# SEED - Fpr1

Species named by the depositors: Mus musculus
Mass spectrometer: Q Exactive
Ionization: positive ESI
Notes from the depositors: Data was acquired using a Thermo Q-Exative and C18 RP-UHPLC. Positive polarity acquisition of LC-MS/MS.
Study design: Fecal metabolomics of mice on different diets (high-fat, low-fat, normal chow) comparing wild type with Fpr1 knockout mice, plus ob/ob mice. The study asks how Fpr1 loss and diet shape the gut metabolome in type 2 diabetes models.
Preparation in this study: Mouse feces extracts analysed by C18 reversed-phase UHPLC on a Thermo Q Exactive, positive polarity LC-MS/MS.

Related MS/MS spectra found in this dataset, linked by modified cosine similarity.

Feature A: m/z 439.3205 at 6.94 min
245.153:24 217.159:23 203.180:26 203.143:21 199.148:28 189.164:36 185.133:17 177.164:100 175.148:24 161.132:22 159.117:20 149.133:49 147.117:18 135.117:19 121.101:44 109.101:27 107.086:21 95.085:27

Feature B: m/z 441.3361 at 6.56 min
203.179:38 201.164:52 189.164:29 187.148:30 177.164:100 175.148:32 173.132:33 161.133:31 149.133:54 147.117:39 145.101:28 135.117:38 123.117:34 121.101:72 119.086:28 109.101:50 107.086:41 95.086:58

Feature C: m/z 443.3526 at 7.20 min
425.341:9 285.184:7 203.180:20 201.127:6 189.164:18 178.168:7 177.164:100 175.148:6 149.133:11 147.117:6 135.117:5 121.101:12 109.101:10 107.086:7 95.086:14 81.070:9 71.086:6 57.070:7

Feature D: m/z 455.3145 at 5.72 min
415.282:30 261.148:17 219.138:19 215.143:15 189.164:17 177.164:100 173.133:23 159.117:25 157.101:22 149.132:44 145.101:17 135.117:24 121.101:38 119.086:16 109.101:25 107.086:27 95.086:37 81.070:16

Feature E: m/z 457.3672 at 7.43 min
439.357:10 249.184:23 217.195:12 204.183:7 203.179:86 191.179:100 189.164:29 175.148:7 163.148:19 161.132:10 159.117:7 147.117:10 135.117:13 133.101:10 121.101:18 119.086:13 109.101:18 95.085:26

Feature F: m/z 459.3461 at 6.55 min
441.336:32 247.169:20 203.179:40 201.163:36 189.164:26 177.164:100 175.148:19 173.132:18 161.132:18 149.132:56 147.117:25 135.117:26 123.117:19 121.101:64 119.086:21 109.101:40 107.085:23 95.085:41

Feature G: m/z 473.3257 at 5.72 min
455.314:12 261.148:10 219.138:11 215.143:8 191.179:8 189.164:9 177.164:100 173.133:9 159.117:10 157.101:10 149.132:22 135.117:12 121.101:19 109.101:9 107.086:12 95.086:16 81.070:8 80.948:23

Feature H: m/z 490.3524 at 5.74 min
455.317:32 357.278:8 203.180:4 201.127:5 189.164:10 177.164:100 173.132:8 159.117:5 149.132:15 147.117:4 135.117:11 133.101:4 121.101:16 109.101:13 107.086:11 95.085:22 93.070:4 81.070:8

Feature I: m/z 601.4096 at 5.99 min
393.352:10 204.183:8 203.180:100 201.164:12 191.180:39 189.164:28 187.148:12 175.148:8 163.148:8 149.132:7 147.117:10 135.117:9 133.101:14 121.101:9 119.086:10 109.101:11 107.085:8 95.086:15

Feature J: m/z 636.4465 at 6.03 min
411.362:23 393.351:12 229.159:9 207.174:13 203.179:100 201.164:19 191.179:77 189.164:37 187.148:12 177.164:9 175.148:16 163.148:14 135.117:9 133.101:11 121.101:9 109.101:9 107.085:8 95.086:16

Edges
I to J: +35.037, +H5NO
E to I: +144.042, +C6H8O4
C to E: +14.015, +CH2
C to H: +47.000, +HNO2
G to H: +17.027, +H3N
D to G: +18.011, +H2O
A to D: +15.994, +O
A to B: +2.016, +H2
B to F: +18.010, +H2O

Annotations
J: Level 3: C36H58O8 | [M+NH4]+ | CC1(C)CCC2(C(=O)OC3OC(CO)C(O)C(O)C3O)CCC3(C)C(=CCC4C5(C)CCC(O)C(C)(C)C5CCC43C)C2C1 or isomer. Belongs to Lipids and lipid-like molecules > Prenol lipids.
I: Ion formula C36H57O7+; adduct and structure open. Likely class: Prenol lipids.
E: C30H49O3+; most likely C30H48O3 as [M+H]+. No structure assigned. Likely class: Prenol lipids. (p = 0.93)
C: Ion formula probably C29H47O3+.
H: Ion formula C29H48NO5+; adduct and structure open. (p = 0.99)
G: Ion formula C29H45O5+; adduct and structure open. (p = 0.92)
D: Ion formula C29H43O4+; adduct and structure open.
A: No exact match. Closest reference: 3-Hydroxy-11-ursen-28,13-olide, CC1CCC23CCC4(C)C5(C)CCC6C(C)(C)C(O)CCC6(C)C5C=CC4(OC2=O)C3C1C ([M+H-H2O]+ 437.3414), shifted by +1.9793 (+O -CH2). That gives C29H43O3+. The link is tentative.
B: Ion formula C29H45O3+; adduct and structure open.
F: C29H47O4+; most likely C29H46O4 as [M+H]+. No structure assigned. Likely class: Prenol lipids.
